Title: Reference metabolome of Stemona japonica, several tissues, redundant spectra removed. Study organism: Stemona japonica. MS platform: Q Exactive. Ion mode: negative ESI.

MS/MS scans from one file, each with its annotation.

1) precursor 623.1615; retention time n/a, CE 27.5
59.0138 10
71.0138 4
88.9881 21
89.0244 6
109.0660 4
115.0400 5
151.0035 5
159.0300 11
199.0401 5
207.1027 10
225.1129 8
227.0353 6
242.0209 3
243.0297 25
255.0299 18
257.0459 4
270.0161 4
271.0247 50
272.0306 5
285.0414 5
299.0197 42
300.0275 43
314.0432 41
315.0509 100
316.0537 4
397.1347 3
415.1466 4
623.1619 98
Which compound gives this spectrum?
Neutral formula C28H32O16 ([M-H]-); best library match isorhamnetin-3-O-rutinoside, SMILES COc1cc(-c2oc3cc(O)cc(O)c3c(=O)c2OC2OC(COC3OC(C)C(O)C(O)C3O)C(O)C(O)C2O)ccc1O. Could also be COc1cc(-c2oc3cc(O)cc(O)c3c(=O)c2OCC2OC(OC3OC(C)C(O)C(O)C3O)C(O)C(O)C2O)ccc1O.
Peak formulas, by exact mass: 623.1619 precursor; 315.0509 C16H11O7-; 314.0432 C16H10O7-•; 300.0275 C15H8O7-•; 285.0414 C15H9O6-; 257.0459 C14H9O5-; 243.0297 C13H7O5-; 227.0353 C13H7O4-; 199.0401 C12H7O3-

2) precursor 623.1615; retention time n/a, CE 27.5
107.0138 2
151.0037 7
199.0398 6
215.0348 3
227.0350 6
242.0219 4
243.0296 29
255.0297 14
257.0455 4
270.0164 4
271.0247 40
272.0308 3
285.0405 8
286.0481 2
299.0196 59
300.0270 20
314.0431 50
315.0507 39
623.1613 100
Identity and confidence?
[M-H]- of isorhamnetin-3-O-rutinoside (C28H32O16); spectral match. COc1cc(-c2oc3cc(O)cc(O)c3c(=O)c2OC2OC(COC3OC(C)C(O)C(O)C3O)C(O)C(O)C2O)ccc1O Could also be COc1cc(-c2oc3cc(O)cc(O)c3c(=O)c2OCC2OC(OC3OC(C)C(O)C(O)C3O)C(O)C(O)C2O)ccc1O.
Peak formulas, by exact mass: 623.1613 precursor; 315.0507 C16H11O7-; 314.0431 C16H10O7-•; 300.0270 C15H8O7-•; 285.0405 C15H9O6-; 257.0455 C14H9O5-; 243.0296 C13H7O5-; 227.0350 C13H7O4-; 215.0348 C12H7O4-; 199.0398 C12H7O3-

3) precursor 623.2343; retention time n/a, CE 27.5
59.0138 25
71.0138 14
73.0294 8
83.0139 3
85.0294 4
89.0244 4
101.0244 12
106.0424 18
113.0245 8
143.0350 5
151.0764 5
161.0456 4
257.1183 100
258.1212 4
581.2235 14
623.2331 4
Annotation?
C30H39O14-; most likely C30H40O14 as [M-H]-. No structure assigned. Estimated probability 0.99.
Peak formulas, by exact mass: 623.2331 precursor; 581.2235 C28H37O13- (C2H2O lost); 257.1183 C16H17O3-; 161.0456 C6H9O5-; 151.0764 C9H11O2-; 143.0350 C6H7O4-; 113.0245 C5H5O3-; 106.0424 C7H6O-•; 101.0244 C4H5O3-; 85.0294 C4H5O2-; 73.0294 C3H5O2-; 71.0138 C3H3O2-; 59.0138 C2H3O2-

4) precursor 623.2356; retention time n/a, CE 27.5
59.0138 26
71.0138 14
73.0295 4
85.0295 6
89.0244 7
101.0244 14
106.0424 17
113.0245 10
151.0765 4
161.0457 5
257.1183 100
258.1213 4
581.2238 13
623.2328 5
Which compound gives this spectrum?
C30H39O14-; most likely C30H40O14 as [M-H]-. No structure assigned. Estimated probability 0.99.
Peak formulas, by exact mass: 623.2328 precursor; 581.2238 C28H37O13- (C2H2O lost); 257.1183 C16H17O3-; 161.0457 C6H9O5-; 151.0765 C9H11O2-; 113.0245 C5H5O3-; 106.0424 C7H6O-•; 101.0244 C4H5O3-; 89.0244 C3H5O3-; 85.0295 C4H5O2-; 71.0138 C3H3O2-; 59.0138 C2H3O2-

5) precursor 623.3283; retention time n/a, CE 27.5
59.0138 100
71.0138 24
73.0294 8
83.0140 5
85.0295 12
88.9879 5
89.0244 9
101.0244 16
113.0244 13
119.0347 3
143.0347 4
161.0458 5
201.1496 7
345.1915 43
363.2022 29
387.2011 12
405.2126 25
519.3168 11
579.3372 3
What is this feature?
Ion formula C29H51O14-; adduct and structure open. Estimated probability 0.91.
Peak formulas, by exact mass: 519.3168 C26H47O10-; 405.2126 C19H33O9-; 363.2022 C17H31O8-; 345.1915 C17H29O7-; 201.1496 C11H21O3-; 161.0458 C6H9O5-; 113.0244 C5H5O3-; 101.0244 C4H5O3-; 89.0244 C3H5O3-; 88.9879 C2HO4-; 85.0295 C4H5O2-; 83.0140 C4H3O2-; 73.0294 C3H5O2-; 71.0138 C3H3O2-; 59.0138 C2H3O2-

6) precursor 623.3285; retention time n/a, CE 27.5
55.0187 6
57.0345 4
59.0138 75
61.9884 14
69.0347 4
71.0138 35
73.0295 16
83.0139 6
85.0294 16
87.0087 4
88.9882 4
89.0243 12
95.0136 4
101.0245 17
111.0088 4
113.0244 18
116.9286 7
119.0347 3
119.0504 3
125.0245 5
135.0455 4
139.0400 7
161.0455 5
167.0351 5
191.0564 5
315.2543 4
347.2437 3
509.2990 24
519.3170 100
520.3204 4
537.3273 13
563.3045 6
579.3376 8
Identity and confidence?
Ion formula C29H51O14-; adduct and structure open. Estimated probability 0.95.
Peak formulas, by exact mass: 579.3376 C28H51O12- (CO2 lost); 537.3273 C26H49O11- (C3H2O3 lost); 519.3170 C26H47O10-; 191.0564 C7H11O6-; 167.0351 C8H7O4-; 161.0455 C6H9O5-; 139.0400 C7H7O3-; 125.0245 C6H5O3-; 113.0244 C5H5O3-; 111.0088 C5H3O3-; 101.0245 C4H5O3-; 89.0243 C3H5O3-; 87.0087 C3H3O3-; 85.0294 C4H5O2-; 83.0139 C4H3O2-; 73.0295 C3H5O2-; 71.0138 C3H3O2-; 59.0138 C2H3O2-; 55.0187 C3H3O-

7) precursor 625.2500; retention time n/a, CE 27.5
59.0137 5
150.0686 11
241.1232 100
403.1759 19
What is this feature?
Best ion formula, uncertain: C30H41O14-. Estimated probability 0.88.
Peak formulas, by exact mass: 403.1759 C22H27O7-; 241.1232 C16H17O2-; 150.0686 C9H10O2-•; 59.0137 C2H3O2-

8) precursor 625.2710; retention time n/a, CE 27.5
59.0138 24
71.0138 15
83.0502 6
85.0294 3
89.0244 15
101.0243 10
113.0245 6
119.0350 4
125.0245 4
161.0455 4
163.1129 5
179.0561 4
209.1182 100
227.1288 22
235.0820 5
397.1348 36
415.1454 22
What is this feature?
Ion formula C27H45O16-; adduct and structure open. Estimated probability 0.98.
Peak formulas, by exact mass: 415.1454 C15H27O13-; 397.1348 C15H25O12-; 235.0820 C9H15O7-; 227.1288 C12H19O4-; 209.1182 C12H17O3-; 163.1129 C11H15O-; 119.0350 C4H7O4-; 113.0245 C5H5O3-; 101.0243 C4H5O3-; 89.0244 C3H5O3-; 83.0502 C5H7O-; 71.0138 C3H3O2-; 59.0138 C2H3O2-

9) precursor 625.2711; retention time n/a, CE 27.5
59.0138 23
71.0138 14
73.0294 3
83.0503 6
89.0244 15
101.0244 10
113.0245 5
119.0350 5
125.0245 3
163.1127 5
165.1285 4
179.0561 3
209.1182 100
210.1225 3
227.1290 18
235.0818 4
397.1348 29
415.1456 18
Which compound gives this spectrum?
Ion formula C27H45O16-; adduct and structure open. Estimated probability 0.98.
Peak formulas, by exact mass: 415.1456 C15H27O13-; 397.1348 C15H25O12-; 235.0818 C9H15O7-; 227.1290 C12H19O4-; 209.1182 C12H17O3-; 163.1127 C11H15O-; 119.0350 C4H7O4-; 113.0245 C5H5O3-; 101.0244 C4H5O3-; 89.0244 C3H5O3-; 83.0503 C5H7O-; 71.0138 C3H3O2-; 59.0138 C2H3O2-

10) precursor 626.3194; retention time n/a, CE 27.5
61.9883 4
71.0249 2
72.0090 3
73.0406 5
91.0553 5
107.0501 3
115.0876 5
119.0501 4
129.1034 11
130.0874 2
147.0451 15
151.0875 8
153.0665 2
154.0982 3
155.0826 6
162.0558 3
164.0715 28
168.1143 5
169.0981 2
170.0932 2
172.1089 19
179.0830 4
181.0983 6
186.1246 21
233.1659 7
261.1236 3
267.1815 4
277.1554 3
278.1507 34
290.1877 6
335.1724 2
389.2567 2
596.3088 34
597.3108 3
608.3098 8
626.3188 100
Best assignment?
Ion formula C32H44N5O8-; adduct and structure open. Estimated probability 1.00.
Peak formulas, by exact mass: 626.3188 precursor; 608.3098 C32H42N5O7- (H2O lost); 596.3088 C31H42N5O7- (CH2O lost); 389.2567 C21H33N4O3-; 290.1877 C16H24N3O2-; 278.1507 C14H20N3O3-; 277.1554 C15H21N2O3-; 267.1815 C12H27O6-; 233.1659 C14H21N2O-; 186.1246 C8H16N3O2-; 181.0983 C9H13N2O2-; 179.0830 C9H11N2O2-; 172.1089 C7H14N3O2-; 170.0932 C7H12N3O2-; 169.0981 C8H13N2O2-; 168.1143 C8H14N3O-; 164.0715 C9H10NO2-; 162.0558 C9H8NO2-; 155.0826 C7H11N2O2-; 154.0982 C7H12N3O-; 153.0665 C7H9N2O2-; 151.0875 C8H11N2O-; 147.0451 C9H7O2-; 130.0874 C6H12NO2-; 129.1034 C6H13N2O-; 119.0501 C8H7O-; 115.0876 C5H11N2O-; 107.0501 C7H7O-; 91.0553 C7H7-; 73.0406 C2H5N2O-; 72.0090 C2H2NO2-; 71.0249 C2H3N2O-

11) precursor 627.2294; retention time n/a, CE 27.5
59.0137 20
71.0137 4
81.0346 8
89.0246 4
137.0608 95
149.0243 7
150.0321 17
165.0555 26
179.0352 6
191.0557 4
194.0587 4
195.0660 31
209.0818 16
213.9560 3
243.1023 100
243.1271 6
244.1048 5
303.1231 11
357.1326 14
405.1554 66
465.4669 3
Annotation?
C29H39O15-; most likely C27H36O13 as [M+CH3COO]-. No structure assigned. Estimated probability 0.92.
Peak formulas, by exact mass: 405.1554 C21H25O8-; 303.1231 C17H19O5-; 243.1023 C15H15O3-; 209.0818 C11H13O4-; 195.0660 C10H11O4-; 179.0352 C9H7O4-; 165.0555 C9H9O3-; 150.0321 C8H6O3-•; 149.0243 C8H5O3-; 137.0608 C8H9O2-; 81.0346 C5H5O-; 59.0137 C2H3O2-
Ranked candidates for C27H36O13 [M+CH3COO]-: Citrusin B, COc1cc(C(O)C(CO)Oc2c(OC)cc(C=CCO)cc2OC)ccc1OC1OC(CO)C(O)C(O)C1O, p=0.09; COc1cc(CCc2ccc(OC3OC(CO)C(O)C(O)C3O)cc2)cc(OC2OC(CO)C(O)C(O)C2O)c1 (in silico), p=0.04; other, p=0.87

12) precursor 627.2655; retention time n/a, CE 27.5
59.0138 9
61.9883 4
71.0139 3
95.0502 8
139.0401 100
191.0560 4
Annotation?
Ion formula C30H43O14-; adduct and structure open. Estimated probability 0.98.
Peak formulas, by exact mass: 191.0560 C7H11O6-; 139.0401 C7H7O3-; 95.0502 C6H7O-; 59.0138 C2H3O2-
